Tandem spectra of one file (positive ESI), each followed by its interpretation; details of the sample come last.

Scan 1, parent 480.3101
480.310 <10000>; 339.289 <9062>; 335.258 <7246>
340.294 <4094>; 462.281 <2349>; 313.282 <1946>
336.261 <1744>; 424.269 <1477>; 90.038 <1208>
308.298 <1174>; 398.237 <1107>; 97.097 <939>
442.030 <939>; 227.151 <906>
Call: [M+H]+ of LPE 18:1, C23H46NO7P (rule-based lipid annotation). Retention 445 s.
Peaks: 480.310 = precursor | 339.289 = C21H39O3+ | 335.258 = C21H35O3+

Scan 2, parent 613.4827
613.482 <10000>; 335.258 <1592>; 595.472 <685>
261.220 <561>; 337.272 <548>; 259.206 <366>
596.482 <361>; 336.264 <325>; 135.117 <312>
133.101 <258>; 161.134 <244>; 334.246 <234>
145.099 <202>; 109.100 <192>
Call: C39H65O5+; most likely C39H64O5 as [M+H]+. No structure assigned. Confidence 0.92. Retention 672 s.
Peaks: 613.482 = precursor | 595.472 = C39H63O4+ | 335.258 = C21H35O3+ | 261.220 = C18H29O+ | 259.206 = C18H27O+ | 135.117 = C10H15+ | 133.101 = C10H13+ | 109.100 = C8H13+

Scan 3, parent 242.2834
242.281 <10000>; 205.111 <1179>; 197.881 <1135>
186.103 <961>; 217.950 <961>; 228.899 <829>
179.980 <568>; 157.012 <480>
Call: Not annotated. Retention 646 s.

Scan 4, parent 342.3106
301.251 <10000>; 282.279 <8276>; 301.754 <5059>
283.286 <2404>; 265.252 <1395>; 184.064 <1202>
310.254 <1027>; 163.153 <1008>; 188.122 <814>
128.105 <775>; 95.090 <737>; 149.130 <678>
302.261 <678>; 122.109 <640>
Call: Unknown. Retention 572 s.

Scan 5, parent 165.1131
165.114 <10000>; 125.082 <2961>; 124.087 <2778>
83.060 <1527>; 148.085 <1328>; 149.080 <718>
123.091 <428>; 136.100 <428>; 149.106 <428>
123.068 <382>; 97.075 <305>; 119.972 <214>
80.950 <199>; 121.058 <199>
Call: Composition C8H13N4+; not identified further. Confidence 1.00. Retention 875 s.
Peaks: 165.114 = precursor | 125.082 = C5H9N4+ | 124.087 = C6H10N3+ | 123.091 = C7H11N2+ | 83.060 = C4H7N2+

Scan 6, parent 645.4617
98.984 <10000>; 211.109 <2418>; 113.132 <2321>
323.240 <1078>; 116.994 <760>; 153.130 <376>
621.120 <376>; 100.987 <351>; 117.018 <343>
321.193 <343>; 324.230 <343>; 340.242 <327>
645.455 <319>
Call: Composition C32H71O8P2+; not identified further. Confidence 0.90. Retention 466 s.
Peaks: 645.455 = precursor | 211.109 = C8H20O4P+ | 113.132 = C8H17+ | 98.984 = H4O4P+
Possible structures for C16H35O4P [2M+H]+ (probability): 0.25 Bis(2-ethylhexyl) phosphate, CCCCC(CC)COP(=O)(O)OCC(CC)CCCC | 0.04 bis(6-methylheptyl) hydrogen phosphate, CC(C)CCCCCOP(=O)(O)OCCCCCC(C)C | 0.71 something else

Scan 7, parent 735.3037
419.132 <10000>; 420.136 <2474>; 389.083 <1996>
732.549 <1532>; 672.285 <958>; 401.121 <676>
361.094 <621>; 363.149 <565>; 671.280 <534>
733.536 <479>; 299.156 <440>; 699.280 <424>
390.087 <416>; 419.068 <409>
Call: No annotation. Retention 492 s.

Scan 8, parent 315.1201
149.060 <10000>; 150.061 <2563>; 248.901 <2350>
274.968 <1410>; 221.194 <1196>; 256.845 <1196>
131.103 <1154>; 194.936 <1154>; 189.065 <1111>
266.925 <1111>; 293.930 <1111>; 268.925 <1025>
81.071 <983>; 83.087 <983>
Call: Unknown. Retention 480 s.

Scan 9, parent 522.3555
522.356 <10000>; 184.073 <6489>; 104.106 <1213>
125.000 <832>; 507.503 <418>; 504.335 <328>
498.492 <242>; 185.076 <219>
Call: lysophosphatidylcholine; LPC 18:1; C26H52NO7P; [M+H]+. Retention 451 s.
Peaks: 522.356 = precursor | 184.073 = C5H15NO4P+ | 125.000 = C2H6O4P+

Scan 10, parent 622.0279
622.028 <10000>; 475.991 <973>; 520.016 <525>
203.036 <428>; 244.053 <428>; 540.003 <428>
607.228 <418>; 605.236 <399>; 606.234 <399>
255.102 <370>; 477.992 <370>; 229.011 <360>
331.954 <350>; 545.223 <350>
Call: Unknown. Retention 517 s.

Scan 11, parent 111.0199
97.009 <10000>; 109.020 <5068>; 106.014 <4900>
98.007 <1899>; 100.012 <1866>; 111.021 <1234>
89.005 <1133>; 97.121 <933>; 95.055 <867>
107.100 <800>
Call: Unassigned. Retention 833 s.

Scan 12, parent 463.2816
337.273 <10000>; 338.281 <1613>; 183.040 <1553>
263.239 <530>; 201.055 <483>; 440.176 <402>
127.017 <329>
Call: C23H44O7P+; most likely C23H43O7P as [M+H]+. No structure assigned. Class: Glycerophospholipids. Confidence 0.94. Retention 482 s.
Peaks: 337.273 = C21H37O3+ | 201.055 = C12H9O3+
Possible structures for C23H43O7P [M+H]+ (probability): 0.50 CCCCCC=CCC=CCCCCCCCC(=O)OCC(O)COP(=O)(O)OCC | 0.04 CCCCCC=CCC=CCCCCCCCC(=O)OCC(O)COP(=O)(OC)OC (in silico) | 0.03 CCCCCC=CCC=CCCCCCCCC(=O)OC(CO)COP(=O)(O)OCC (in silico) | 0.43 something else

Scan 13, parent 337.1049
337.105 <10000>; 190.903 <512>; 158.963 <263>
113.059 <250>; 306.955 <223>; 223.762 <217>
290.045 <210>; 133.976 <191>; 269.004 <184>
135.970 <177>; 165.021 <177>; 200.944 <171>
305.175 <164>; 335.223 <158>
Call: Unassigned. Retention 837 s.

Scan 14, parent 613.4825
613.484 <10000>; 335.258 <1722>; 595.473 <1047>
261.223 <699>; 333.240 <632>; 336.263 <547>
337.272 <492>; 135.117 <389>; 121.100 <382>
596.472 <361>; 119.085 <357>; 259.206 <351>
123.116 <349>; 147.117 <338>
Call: C39H65O5+; most likely C39H64O5 as [M+H]+. No structure assigned. Confidence 0.96. Retention 725 s.
Peaks: 613.484 = precursor | 595.473 = C39H63O4+ | 337.272 = C21H37O3+ | 335.258 = C21H35O3+ | 147.117 = C11H15+ | 135.117 = C10H15+ | 123.116 = C9H15+ | 121.100 = C9H13+ | 119.085 = C9H11+

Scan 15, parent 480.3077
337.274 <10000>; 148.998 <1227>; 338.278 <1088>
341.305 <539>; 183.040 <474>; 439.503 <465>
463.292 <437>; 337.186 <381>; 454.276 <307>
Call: Composition C23H47NO7P+; not identified further. Confidence 0.94. Retention 486 s.
Peaks: 341.305 = C21H41O3+ | 337.274 = C21H37O3+
Possible structures for C23H43O7P [M+NH4]+ (probability): 0.21 CCCCCC=CCC=CCCCCCCCC(=O)OCC(O)COP(=O)(O)OCC | 0.79 something else

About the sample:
Organism: Citrus sinensis
Mass spectrometer: maXis 4G
Preparation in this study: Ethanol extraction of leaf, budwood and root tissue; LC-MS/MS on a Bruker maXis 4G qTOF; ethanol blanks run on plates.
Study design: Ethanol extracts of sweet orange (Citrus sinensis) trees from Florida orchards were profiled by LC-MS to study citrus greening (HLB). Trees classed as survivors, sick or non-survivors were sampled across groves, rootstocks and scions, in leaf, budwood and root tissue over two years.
Disease rating: 1
Genotype: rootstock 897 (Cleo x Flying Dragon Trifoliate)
Extract: ethanol
Health: Non-Survivor
Strain: Ruby Red scion
Setting: orchard grove
Material: Budwood
Study: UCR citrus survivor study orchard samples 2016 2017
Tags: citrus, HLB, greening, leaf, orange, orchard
